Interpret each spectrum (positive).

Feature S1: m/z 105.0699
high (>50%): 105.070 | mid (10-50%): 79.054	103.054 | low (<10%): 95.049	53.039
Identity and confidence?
Composition C8H9+; not identified further. Eluted at 41 s.
Assigned peaks: 53.039 C4H5+ loss of C4H4; 79.054 C6H7+ loss of C2H2; 105.070 C8H9+ precursor

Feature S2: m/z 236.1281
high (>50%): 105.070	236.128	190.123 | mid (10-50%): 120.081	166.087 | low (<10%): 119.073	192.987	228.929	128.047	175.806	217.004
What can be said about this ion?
Ion C13H18NO3+, likely [M+H]+ of C13H17NO3; structure open. Class: Carboxylic acids and derivatives. Eluted at 54 s.
Assigned peaks: 105.070 C8H9+ loss of C5H9NO3; 120.081 C8H10N+ loss of C5H8O3; 166.087 C9H12NO2+ loss of C4H6O; 190.123 C12H16NO+ loss of CH2O2; 236.128 C13H18NO3+ precursor

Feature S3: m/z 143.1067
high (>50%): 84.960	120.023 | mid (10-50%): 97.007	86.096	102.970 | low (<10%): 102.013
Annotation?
No annotation. Eluted at 47 s.

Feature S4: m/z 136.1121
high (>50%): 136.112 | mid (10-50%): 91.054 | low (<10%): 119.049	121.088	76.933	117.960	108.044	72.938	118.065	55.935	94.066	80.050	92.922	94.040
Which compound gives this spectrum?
Composition C9H14N+; not identified further. Eluted at 44 s.
Assigned peaks: 80.050 C5H6N+ loss of C4H8; 91.054 C7H7+ loss of C2H7N; 94.066 C6H8N+ loss of C3H6; 121.088 C8H11N+•; 136.112 C9H14N+ precursor

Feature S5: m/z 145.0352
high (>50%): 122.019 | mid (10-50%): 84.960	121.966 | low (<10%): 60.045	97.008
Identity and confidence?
No confident match or formula. Eluted at 44 s.

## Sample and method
Source: Rattus norvegicus
Instrument: Q Exactive
Extract: 50% MeOH
Setting: site NY
Method: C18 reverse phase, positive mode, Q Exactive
Material: cecum
Dataset: CMI - SEED - Cecum Metabolomics
Keywords: rat, cecum, SEED, CMI
Repository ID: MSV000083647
